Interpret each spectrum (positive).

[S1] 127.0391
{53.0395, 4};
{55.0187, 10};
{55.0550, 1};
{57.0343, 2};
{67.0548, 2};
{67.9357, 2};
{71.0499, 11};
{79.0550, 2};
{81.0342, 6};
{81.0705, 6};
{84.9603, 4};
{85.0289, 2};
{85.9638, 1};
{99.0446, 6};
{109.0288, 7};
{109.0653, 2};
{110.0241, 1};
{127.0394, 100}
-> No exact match. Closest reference: 4-Hydroxy-2,5-Dimethylfuran-3(2h)-One, CC1=C(O)C(=O)C(C)O1 ([M+H]+ 129.0546), shifted by -2.0157 (-H2). Formula C6H6O3, [M+H]+. Treat the relationship as a lead only. RT = 102 s.
Peak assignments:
- 127.0394: C6H7O3+ (precursor)
- 109.0288: C6H5O2+ (loss of H2O)
- 99.0446: C5H7O2+ (loss of CO)
- 85.0289: C4H5O2+ (loss of C2H2O)
- 81.0342: C5H5O+ (loss of CH2O2)
- 71.0499: C4H7O+ (loss of C2O2)
- 57.0343: C3H5O+ (loss of C3H2O2)
- 55.0550: C4H7+ (loss of C2O3)
- 55.0187: C3H3O+ (loss of C3H4O2)
- 53.0395: C4H5+ (loss of C2H2O3)

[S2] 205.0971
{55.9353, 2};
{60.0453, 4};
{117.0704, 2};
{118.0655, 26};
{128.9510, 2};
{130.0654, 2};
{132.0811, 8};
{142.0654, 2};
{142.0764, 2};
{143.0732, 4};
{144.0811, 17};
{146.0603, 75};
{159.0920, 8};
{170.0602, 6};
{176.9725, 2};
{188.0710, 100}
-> [M+H]+ of Tryptophan (C11H12N2O2); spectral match. NC(Cc1c[nH]c2ccccc12)C(=O)O Could also be O=C(O)CNCc1c[nH]c2ccccc12. Belongs to Organoheterocyclic compounds > Indoles and derivatives. RT = 102 s.
Peak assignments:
- 188.0710: C11H10NO2+ (loss of NH3)
- 170.0602: C11H8NO+ (loss of H2O + NH3)
- 159.0920: C10H11N2+ (loss of CH2O2)
- 146.0603: C9H8NO+ (loss of C2H5NO)
- 144.0811: C10H10N+ (loss of CH3NO2)
- 142.0654: C10H8N+ (loss of CH5NO2)
- 132.0811: C9H10N+ (loss of C2H3NO2)
- 130.0654: C9H8N+ (loss of C2H5NO2)
- 118.0655: C8H8N+ (loss of C3H5NO2)

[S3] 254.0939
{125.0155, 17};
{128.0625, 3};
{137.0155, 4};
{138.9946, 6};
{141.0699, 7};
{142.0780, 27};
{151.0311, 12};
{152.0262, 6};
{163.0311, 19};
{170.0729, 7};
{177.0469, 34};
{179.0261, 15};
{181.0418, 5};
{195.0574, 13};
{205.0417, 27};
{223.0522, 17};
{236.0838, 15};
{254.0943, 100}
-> C13H17ClNO2+; most likely C13H16ClNO2 as [M+H]+. No structure assigned. Estimated probability 0.95. RT = 105 s.
Peak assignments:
- 254.0943: C13H17ClNO2+ (precursor)
- 236.0838: C13H15ClNO+ (loss of H2O)
- 223.0522: C12H12ClO2+ (loss of CH5N)
- 205.0417: C12H10ClO+ (loss of CH7NO)
- 195.0574: C11H12ClO+ (loss of C2H5NO)
- 181.0418: C10H10ClO+ (loss of C3H7NO)
- 179.0261: C10H8ClO+ (loss of C3H9NO)
- 177.0469: C11H10Cl+ (loss of C2H7NO2)
- 170.0729: C9H13ClN+ (loss of C4H4O2)
- 163.0311: C10H8Cl+ (loss of C3H9NO2)
- 152.0262: C8H7ClN+
- 151.0311: C9H8Cl+
- 142.0780: C11H10+•
- 141.0699: C11H9+
- 138.9946: C7H4ClO+
- 137.0155: C8H6Cl+
- 128.0625: C10H8+•
- 125.0155: C7H6Cl+
Ranked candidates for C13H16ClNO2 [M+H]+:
- Cyclohexanone, 2-(2-chlorophenyl)-6-hydroxy-2-(methylamino), CNC1(c2ccccc2Cl)CCCC(O)C1=O: 0.29
- CNC1(c2ccccc2Cl)CCC(O)CC1=O: 0.18
- 4-Hydroxyketamine, CNC1(c2ccccc2Cl)CC(O)CCC1=O: 0.13
- something else: 0.40

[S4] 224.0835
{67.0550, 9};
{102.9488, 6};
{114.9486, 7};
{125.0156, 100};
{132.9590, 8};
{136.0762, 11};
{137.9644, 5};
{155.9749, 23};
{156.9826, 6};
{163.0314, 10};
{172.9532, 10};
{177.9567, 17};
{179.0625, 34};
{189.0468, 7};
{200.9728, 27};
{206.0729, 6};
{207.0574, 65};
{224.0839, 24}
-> Norketamine, NC1(c2ccccc2Cl)CCCCC1=O; C12H14ClNO, [M+H]+. No standard was run. Class: Benzene and substituted derivatives. Estimated probability 0.97. RT = 116 s.
Peak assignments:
- 224.0839: C12H15ClNO+ (precursor)
- 207.0574: C12H12ClO+ (loss of NH3)
- 189.0468: C12H10Cl+ (loss of H2O + NH3)
- 179.0625: C11H12Cl+ (loss of CH3NO)
- 163.0314: C10H8Cl+ (loss of C2H7NO)
- 136.0762: C8H10NO+ (loss of C4H5Cl)
- 125.0156: C7H6Cl+ chlorobenzyl
- 67.0550: C5H7+
Ranked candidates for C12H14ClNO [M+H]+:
- Norketamine, NC1(c2ccccc2Cl)CCCCC1=O: 0.97
- something else: 0.03

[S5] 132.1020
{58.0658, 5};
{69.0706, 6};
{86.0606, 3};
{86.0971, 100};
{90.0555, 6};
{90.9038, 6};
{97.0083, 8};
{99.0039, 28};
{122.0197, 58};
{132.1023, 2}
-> C6H14NO2+; most likely C6H13NO2 as [M+H]+. No structure assigned. Class: Carboxylic acids and derivatives. Estimated probability 0.99. RT = 118 s.
Peak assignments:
- 132.1023: C6H14NO2+ (precursor)
- 90.0555: C3H8NO2+ (loss of C3H6)
- 86.0971: C5H12N+ (loss of CH2O2)
- 69.0706: C5H9+ (loss of CH5NO2)
- 58.0658: C3H8N+ (loss of C3H6O2)
Ranked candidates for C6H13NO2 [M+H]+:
- Leucine, CC(C)CC(N)C(=O)O: 0.25
- Isoleucine, CCC(C)C(N)C(=O)O: 0.13
- Norleucine, CCCCC(N)C(=O)O: 0.03
- something else: 0.59

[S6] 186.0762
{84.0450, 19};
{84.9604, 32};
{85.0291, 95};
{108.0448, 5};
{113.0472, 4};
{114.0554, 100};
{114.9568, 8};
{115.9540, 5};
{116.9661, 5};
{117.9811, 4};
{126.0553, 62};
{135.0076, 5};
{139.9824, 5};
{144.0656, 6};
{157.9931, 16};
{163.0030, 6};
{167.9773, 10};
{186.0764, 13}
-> The ion is C8H12NO4+. Estimated probability 0.99. RT = 123 s.
Peak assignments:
- 186.0764: C8H12NO4+ (precursor)
- 144.0656: C6H10NO3+ (loss of C2H2O)
- 126.0553: C6H8NO2+ (loss of C2H4O2)
- 114.0554: C5H8NO2+ (loss of C3H4O2)
- 108.0448: C6H6NO+ (loss of C2H6O3)
- 85.0291: C4H5O2+
- 84.0450: C4H6NO+

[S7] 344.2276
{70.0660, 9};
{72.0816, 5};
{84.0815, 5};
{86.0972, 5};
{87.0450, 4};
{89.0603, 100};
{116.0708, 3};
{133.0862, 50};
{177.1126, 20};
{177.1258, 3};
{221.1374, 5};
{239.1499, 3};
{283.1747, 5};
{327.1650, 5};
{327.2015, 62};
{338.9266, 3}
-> heptaethylene glycol, OCCOCCOCCOCCOCCOCCOCCO; C14H30O8, [M+NH4]+. No standard was run. Class: Organooxygen compounds. Estimated probability 0.94. RT = 127 s.
Peak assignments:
- 327.2015: C14H31O8+ (loss of NH3)
- 177.1126: C8H17O4+ (piece *CCOCCOCCOCCO)
- 133.0862: C6H13O3+ (piece *CCOCCOCCO)
- 89.0603: C4H9O2+ (piece *CCOCCO)
Ranked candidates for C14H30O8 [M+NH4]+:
- heptaethylene glycol, OCCOCCOCCOCCOCCOCCOCCO: 0.94
- something else: 0.06

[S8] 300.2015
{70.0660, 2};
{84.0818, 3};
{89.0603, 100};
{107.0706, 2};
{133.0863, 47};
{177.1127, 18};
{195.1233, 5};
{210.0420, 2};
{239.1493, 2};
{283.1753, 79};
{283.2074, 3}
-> Hexaethylene glycol, OCCOCCOCCOCCOCCOCCO; C12H26O7, [M+NH4]+. No standard was run. Class: Organooxygen compounds. Estimated probability 0.94. RT = 128 s.
Peak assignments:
- 283.1753: C12H27O7+ (loss of NH3)
- 195.1233: C8H19O5+ (piece *OCCOCCOCCOCCO)
- 133.0863: C6H13O3+ (piece *CCOCCOCCO)
- 89.0603: C4H9O2+ (piece *CCOCCO)
Ranked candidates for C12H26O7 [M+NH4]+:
- Hexaethylene glycol, OCCOCCOCCOCCOCCOCCO: 0.94
- something else: 0.06

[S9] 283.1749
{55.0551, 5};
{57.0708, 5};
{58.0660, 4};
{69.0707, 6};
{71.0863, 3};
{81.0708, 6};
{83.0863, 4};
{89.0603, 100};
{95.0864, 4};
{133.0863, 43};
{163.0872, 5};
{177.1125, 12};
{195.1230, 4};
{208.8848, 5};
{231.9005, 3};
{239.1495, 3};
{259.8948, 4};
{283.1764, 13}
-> [M+H]+ of C12H26O7. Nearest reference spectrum Hexaethylene glycol, OCCOCCOCCOCCOCCOCCO; the fit is partial, so an isomer is as likely. Compound class: Organooxygen compounds. Possibly an in-source product of S8. RT = 130 s.
Peak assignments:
- 283.1764: C12H27O7+ (precursor)
- 239.1495: C10H23O6+ (loss of C2H4O)
- 195.1230: C8H19O5+ (loss of C4H8O2)
- 177.1125: C8H17O4+
- 133.0863: C6H13O3+
- 89.0603: C4H9O2+

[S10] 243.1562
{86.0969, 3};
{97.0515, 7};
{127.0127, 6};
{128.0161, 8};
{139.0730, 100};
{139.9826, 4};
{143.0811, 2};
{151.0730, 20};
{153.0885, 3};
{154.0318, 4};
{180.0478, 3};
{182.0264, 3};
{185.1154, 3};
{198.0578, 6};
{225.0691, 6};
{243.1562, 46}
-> No annotation. RT = 130 s

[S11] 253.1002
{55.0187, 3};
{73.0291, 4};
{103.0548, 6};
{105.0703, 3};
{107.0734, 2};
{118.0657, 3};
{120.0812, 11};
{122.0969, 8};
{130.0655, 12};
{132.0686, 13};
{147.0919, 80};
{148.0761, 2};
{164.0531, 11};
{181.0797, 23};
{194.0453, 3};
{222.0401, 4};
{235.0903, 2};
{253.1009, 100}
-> C12H17N2O2S+; most likely C12H16N2O2S as [M+H]+. No structure assigned. Class: Benzene and substituted derivatives. Estimated probability 0.89. RT = 132 s.
Peak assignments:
- 253.1009: C12H17N2O2S+ (precursor)
- 181.0797: C9H13N2S+ (loss of C3H4O2)
- 164.0531: C9H10NS+ (loss of C3H7NO2)
- 147.0919: C9H11N2+
- 132.0686: C8H8N2+•
- 130.0655: C9H8N+
- 122.0969: C8H12N+
- 120.0812: C8H10N+
- 103.0548: C8H7+
- 73.0291: C3H5O2+
Ranked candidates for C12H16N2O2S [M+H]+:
- Cc1cccc(C)c1N=C(N)SCCC(=O)O (in silico): 0.17
- something else: 0.83

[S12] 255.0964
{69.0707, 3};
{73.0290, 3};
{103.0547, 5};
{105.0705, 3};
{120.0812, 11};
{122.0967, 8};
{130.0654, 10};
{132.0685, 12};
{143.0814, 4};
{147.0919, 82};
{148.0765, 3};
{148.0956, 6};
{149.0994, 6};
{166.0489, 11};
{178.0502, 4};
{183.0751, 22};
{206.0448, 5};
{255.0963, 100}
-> Unknown. RT = 133 s

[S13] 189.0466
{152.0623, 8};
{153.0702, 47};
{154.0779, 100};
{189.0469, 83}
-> The ion is C12H10Cl+. Estimated probability 0.99. RT = 134 s.
Peak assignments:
- 189.0469: C12H10Cl+ (precursor)
- 154.0779: C12H10+•
- 153.0702: C12H9+ (loss of HCl)
Ranked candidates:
- 1-(8-chloronaphthalen-1-yl)ethanol, CC(O)c1cccc2cccc(Cl)c12 as [M+H-H2O]+: 0.14
- Clc1ccc(-c2ccccc2)cc1 as [M+H]+: 0.05
- something else: 0.81

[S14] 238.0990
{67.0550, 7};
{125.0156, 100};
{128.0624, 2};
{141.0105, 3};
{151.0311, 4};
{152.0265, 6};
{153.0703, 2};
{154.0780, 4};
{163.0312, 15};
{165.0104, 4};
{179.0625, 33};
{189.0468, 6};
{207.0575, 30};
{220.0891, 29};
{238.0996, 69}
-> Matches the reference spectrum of Ketamine. Formula C13H16ClNO, ion [M+H]+, structure CNC1(c2ccccc2Cl)CCCCC1=O. Compound class: Benzenoids / Benzene and substituted derivatives. RT = 135 s.
Peak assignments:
- 238.0996: C13H17ClNO+ (precursor)
- 220.0891: C13H15ClN+ (loss of H2O)
- 207.0575: C12H12ClO+ (loss of CH5N)
- 189.0468: C12H10Cl+ (loss of CH7NO)
- 179.0625: C11H12Cl+ (loss of C2H5NO)
- 165.0104: C9H6ClO+ (loss of C4H11N)
- 163.0312: C10H8Cl+ (loss of C3H9NO)
- 152.0265: C8H7ClN+ (loss of C5H10O)
- 151.0311: C9H8Cl+ (loss of C4H9NO)
- 141.0105: C7H6ClO+ (loss of C6H11N)
- 125.0156: C7H6Cl+ chlorobenzyl
- 67.0550: C5H7+

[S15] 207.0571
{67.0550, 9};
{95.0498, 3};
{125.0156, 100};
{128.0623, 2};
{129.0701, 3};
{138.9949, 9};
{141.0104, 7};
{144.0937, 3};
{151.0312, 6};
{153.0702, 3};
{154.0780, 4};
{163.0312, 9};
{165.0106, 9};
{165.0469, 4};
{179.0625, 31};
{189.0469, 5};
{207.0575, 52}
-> The ion is C12H12ClO+. Possibly formed in the source. Estimated probability 0.99. RT = 136 s.
Peak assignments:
- 207.0575: C12H12ClO+ (precursor)
- 189.0469: C12H10Cl+ (loss of H2O)
- 179.0625: C11H12Cl+ (loss of CO)
- 165.0106: C9H6ClO+ (loss of C3H6)
- 163.0312: C10H8Cl+ (loss of C2H4O)
- 151.0312: C9H8Cl+ (loss of C3H4O)
- 141.0104: C7H6ClO+ (loss of C5H6)
- 138.9949: C7H4ClO+ (loss of C5H8)
- 125.0156: C7H6Cl+ (loss of C5H6O)
- 67.0550: C5H7+

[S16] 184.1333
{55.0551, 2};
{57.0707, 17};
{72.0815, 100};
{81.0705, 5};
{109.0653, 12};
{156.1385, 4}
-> The ion is C10H18NO2+. Estimated probability 1.00. RT = 137 s.
Peak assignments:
- 156.1385: C9H18NO+ (loss of CO)
- 109.0653: C7H9O+ (loss of C3H9NO)
- 81.0705: C6H9+
- 72.0815: C4H10N+
- 57.0707: C4H9+
Ranked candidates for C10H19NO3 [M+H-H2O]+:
- Val-C5:0, CCCCC(=O)NC(C(=O)O)C(C)C: 0.24
- CC(C)CC(=O)NC(C(=O)O)C(C)C: 0.03
- something else: 0.73

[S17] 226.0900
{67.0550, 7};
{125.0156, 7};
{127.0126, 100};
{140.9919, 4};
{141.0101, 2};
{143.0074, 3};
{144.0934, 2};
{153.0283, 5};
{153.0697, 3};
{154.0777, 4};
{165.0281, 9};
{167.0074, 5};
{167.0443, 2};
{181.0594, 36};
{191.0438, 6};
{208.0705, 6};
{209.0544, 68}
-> Unknown. RT = 137 s

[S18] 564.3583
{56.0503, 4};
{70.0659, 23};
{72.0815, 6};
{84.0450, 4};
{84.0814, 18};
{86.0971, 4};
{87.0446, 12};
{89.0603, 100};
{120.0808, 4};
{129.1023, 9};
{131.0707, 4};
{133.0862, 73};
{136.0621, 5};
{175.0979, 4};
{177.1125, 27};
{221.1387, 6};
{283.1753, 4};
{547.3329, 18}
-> The ion is C24H54NO13+. Class: Organooxygen compounds. Estimated probability 0.99. RT = 139 s.
Peak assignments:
- 547.3329: C24H51O13+ (loss of NH3)
- 221.1387: C10H21O5+
- 177.1125: C8H17O4+
- 133.0862: C6H13O3+
- 89.0603: C4H9O2+
- 87.0446: C4H7O2+

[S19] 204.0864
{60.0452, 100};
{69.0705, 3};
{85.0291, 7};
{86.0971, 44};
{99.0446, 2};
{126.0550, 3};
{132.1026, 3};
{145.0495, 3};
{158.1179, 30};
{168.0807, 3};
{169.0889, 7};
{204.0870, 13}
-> The ion is C8H14NO5+. Estimated probability 0.99. RT = 139 s.
Peak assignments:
- 204.0870: C8H14NO5+ (precursor)
- 86.0971: C5H12N+
- 85.0291: C4H5O2+
- 60.0452: C2H6NO+

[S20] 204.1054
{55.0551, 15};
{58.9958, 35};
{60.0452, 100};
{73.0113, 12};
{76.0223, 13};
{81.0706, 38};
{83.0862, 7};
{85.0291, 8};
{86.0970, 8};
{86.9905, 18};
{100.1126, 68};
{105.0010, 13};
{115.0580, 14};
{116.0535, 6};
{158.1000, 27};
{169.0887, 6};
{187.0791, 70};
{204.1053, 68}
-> C9H18NO2S+; most likely C9H17NO2S as [M+H]+. No structure assigned. Class: Carboxylic acids and derivatives. Estimated probability 0.96. RT = 142 s.
Peak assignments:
- 204.1053: C9H18NO2S+ (precursor)
- 187.0791: C9H15O2S+ (loss of NH3)
- 158.1000: C8H16NS+ (loss of CH2O2)
- 116.0535: C5H10NS+ (loss of C4H8O2)
- 115.0580: C6H11S+ (loss of C3H7NO2)
- 105.0010: C3H5O2S+ (loss of C6H13N)
- 100.1126: C6H14N+
- 86.9905: C3H3OS+
- 86.0970: C5H12N+
- 85.0291: C4H5O2+
- 83.0862: C6H11+
- 81.0706: C6H9+
- 76.0223: C2H6NS+
- 73.0113: C3H5S+
- 60.0452: C2H6NO+
- 58.9958: C2H3S+
- 55.0551: C4H7+
Ranked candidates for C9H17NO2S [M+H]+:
- 2-pentyl-1,3-thiazolidine-4-carboxylic acid, CCCCCC1NC(C(=O)O)CS1: 0.37
- 2-pentan-2-yl-1,3-thiazolidine-4-carboxylic acid, CCCC(C)C1NC(C(=O)O)CS1: 0.06
- CC(C)CCC1NC(C(=O)O)CS1 (in silico): 0.03
- something else: 0.54

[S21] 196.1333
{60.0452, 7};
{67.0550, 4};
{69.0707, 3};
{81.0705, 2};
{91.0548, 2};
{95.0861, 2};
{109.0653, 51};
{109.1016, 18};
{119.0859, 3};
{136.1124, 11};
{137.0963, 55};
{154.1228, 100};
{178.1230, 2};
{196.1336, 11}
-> The ion is C11H18NO2+. Estimated probability 1.00. RT = 142 s.
Peak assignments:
- 196.1336: C11H18NO2+ (precursor)
- 154.1228: C9H16NO+ (loss of C2H2O)
- 137.0963: C9H13O+ (loss of C2H5NO)
- 136.1124: C9H14N+ (loss of C2H4O2)
- 109.1016: C8H13+ (loss of C3H5NO2)
- 109.0653: C7H9O+ (loss of C4H9NO)
- 60.0452: C2H6NO+

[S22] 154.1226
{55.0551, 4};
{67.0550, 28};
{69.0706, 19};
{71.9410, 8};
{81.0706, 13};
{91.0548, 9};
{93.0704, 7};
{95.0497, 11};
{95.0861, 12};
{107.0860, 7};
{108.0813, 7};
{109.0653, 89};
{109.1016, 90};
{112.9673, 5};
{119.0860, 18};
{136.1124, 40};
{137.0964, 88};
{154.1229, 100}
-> The ion is C9H16NO+. Estimated probability 0.99. RT = 143 s.
Peak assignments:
- 154.1229: C9H16NO+ (precursor)
- 137.0964: C9H13O+ (loss of NH3)
- 136.1124: C9H14N+ (loss of H2O)
- 119.0860: C9H11+ (loss of H2O + NH3)
- 109.1016: C8H13+ (loss of CH3NO)
- 109.0653: C7H9O+ (loss of C2H7N)
- 108.0813: C7H10N+ (loss of C2H6O)
- 107.0860: C8H11+ (loss of CH5NO)
- 95.0861: C7H11+ (loss of C2H5NO)
- 95.0497: C6H7O+ (loss of C3H9N)
- 93.0704: C7H9+ (loss of C2H7NO)
- 91.0548: C7H7+ (loss of C2H9NO)
- 81.0706: C6H9+ (loss of C3H7NO)
- 69.0706: C5H9+ (loss of C4H7NO)
- 67.0550: C5H7+ (loss of C4H9NO)
- 55.0551: C4H7+ (loss of C5H9NO)

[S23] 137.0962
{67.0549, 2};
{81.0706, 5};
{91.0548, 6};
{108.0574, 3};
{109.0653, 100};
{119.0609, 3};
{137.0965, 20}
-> C9H13O+; most likely C9H12O as [M+H]+. No structure assigned. Estimated probability 0.98. RT = 143 s.
Peak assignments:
- 137.0965: C9H13O+ (precursor)
- 109.0653: C7H9O+ (loss of C2H4)
- 91.0548: C7H7+ (loss of C2H6O)
- 81.0706: C6H9+ (loss of C3H4O)
Ranked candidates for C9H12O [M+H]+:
- 4-Methylphenetole, CCOc1ccc(C)cc1: 0.11
- 1-Ethoxy-2-methylbenzene, CCOc1ccccc1C: 0.06
- 1-ethoxy-3-methylbenzene, CCOc1cccc(C)c1: 0.04
- something else: 0.79

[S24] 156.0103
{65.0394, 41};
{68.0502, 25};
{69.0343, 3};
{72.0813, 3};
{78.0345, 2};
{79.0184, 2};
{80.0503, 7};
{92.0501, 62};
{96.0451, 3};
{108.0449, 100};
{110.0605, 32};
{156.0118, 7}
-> The ion is C6H6NO2S+. Class: Benzene and substituted derivatives. Estimated probability 1.00. RT = 145 s.
Peak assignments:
- 156.0118: C6H6NO2S+ (precursor)
- 108.0449: C6H6NO+ (loss of OS)
- 92.0501: C6H6N+ (loss of O2S)
- 80.0503: C5H6N+ (loss of CO2S)
- 68.0502: C4H6N+ (loss of C2O2S)
- 65.0394: C5H5+ (loss of CHNO2S)

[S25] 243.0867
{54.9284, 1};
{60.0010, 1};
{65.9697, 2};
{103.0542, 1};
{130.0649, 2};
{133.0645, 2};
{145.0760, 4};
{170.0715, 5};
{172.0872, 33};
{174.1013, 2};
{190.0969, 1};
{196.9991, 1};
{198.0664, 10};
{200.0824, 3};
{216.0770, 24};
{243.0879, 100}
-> lumichrome, C12H10N4O2, [M+H]+, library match (level 2). SMILES Cc1cc2nc3[nH]c(=O)[nH]c(=O)c3nc2cc1C. Class: Pteridines and derivatives. RT = 145 s.
Peak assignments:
- 243.0879: C12H11N4O2+ (precursor)
- 216.0770: C11H10N3O2+ (loss of HCN)
- 200.0824: C11H10N3O+ (loss of HNCO)
- 198.0664: C11H8N3O+ (loss of CH3NO)
- 172.0872: C10H10N3+ (loss of C2HNO2)
- 170.0715: C10H8N3+ (loss of C2H3NO2)
- 145.0760: C9H9N2+ (loss of C3H2N2O2)
- 130.0649: C9H8N+
- 103.0542: C8H7+

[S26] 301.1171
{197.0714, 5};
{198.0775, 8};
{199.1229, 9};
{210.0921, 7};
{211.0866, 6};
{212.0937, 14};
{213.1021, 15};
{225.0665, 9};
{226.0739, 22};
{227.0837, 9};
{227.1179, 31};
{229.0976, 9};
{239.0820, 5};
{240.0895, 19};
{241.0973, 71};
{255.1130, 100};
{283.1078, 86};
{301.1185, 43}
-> The ion is C16H17N2O4+. Estimated probability 1.00. RT = 148 s.
Peak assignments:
- 301.1185: C16H17N2O4+ (precursor)
- 283.1078: C16H15N2O3+ (loss of H2O)
- 255.1130: C15H15N2O2+ (loss of CH2O2)
- 241.0973: C14H13N2O2+ (loss of C2H4O2)
- 240.0895: C14H12N2O2+•
- 239.0820: C14H11N2O2+ (loss of C2H6O2)
- 229.0976: C13H13N2O2+ (loss of C3H4O2)
- 227.1179: C14H15N2O+ (loss of C2H2O3)
- 226.0739: C13H10N2O2+•
- 225.0665: C13H9N2O2+ (loss of C3H8O2)
- 213.1021: C13H13N2O+ (loss of C3H4O3)
- 211.0866: C13H11N2O+ (loss of C3H6O3)
- 210.0921: C14H12NO+ (loss of C2H5NO3)
- 199.1229: C13H15N2+
- 198.0775: C9H12NO4+
- 197.0714: C12H9N2O+

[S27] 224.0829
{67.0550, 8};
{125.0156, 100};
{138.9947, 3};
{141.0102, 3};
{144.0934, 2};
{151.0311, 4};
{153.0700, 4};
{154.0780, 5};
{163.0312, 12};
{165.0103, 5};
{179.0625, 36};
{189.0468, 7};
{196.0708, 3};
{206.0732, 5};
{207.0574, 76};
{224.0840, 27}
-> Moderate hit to Norketamine, c1ccc(C2(N)CCCCC2=O)c(Cl)c1; C12H14ClNO as [M+H]+. The formula is firmer than the structure. RT = 149 s.
Peak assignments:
- 224.0840: C12H15ClNO+ (precursor)
- 207.0574: C12H12ClO+ (loss of NH3)
- 206.0732: C12H13ClN+ (loss of H2O)
- 189.0468: C12H10Cl+ (loss of H2O + NH3)
- 179.0625: C11H12Cl+ (loss of CH3NO)
- 165.0103: C9H6ClO+ (loss of C3H9N)
- 163.0312: C10H8Cl+ (loss of C2H7NO)
- 151.0311: C9H8Cl+ (loss of C3H7NO)
- 141.0102: C7H6ClO+ (loss of C5H9N)
- 138.9947: C7H4ClO+ (loss of C5H11N)
- 125.0156: C7H6Cl+ (loss of C5H9NO)
- 67.0550: C5H7+

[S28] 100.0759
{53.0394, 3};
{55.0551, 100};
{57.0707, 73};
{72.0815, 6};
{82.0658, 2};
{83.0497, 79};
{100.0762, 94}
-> The ion is C5H10NO+. Estimated probability 1.00. RT = 152 s.
Peak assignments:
- 100.0762: C5H10NO+ (precursor)
- 83.0497: C5H7O+ (loss of NH3)
- 72.0815: C4H10N+ (loss of CO)
- 57.0707: C4H9+ (loss of HNCO)
- 55.0551: C4H7+ (loss of CH3NO)

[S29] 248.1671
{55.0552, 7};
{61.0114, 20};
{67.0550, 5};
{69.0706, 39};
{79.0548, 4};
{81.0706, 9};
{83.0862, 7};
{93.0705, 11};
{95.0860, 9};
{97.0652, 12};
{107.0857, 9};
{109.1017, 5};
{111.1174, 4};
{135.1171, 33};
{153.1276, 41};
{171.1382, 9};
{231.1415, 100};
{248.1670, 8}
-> The ion is C12H26NO2S+. Estimated probability 0.98. RT = 153 s.
Peak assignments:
- 248.1670: C12H26NO2S+ (precursor)
- 231.1415: C12H23O2S+ (loss of NH3)
- 171.1382: C10H19O2+ (loss of C2H7NS)
- 153.1276: C10H17O+ (loss of C2H9NOS)
- 135.1171: C10H15+
- 111.1174: C8H15+
- 109.1017: C8H13+
- 107.0857: C8H11+
- 97.0652: C6H9O+
- 95.0860: C7H11+
- 93.0705: C7H9+
- 83.0862: C6H11+
- 81.0706: C6H9+
- 69.0706: C5H9+
- 67.0550: C5H7+
- 61.0114: C2H5S+
- 55.0552: C4H7+

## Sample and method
Organism or sample type: Mus musculus
Acquired on: Q Exactive Plus
Study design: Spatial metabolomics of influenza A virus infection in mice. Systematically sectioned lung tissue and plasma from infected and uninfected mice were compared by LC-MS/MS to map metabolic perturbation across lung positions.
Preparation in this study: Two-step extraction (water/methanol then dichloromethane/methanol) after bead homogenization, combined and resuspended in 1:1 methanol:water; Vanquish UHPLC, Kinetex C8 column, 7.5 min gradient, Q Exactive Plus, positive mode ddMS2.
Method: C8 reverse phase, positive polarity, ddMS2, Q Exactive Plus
Treatment: uninfected control
Latitude and longitude as deposited: 35.19 N, 97.44 W
Extract: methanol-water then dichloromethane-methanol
Material: plasma
Health: healthy
Study: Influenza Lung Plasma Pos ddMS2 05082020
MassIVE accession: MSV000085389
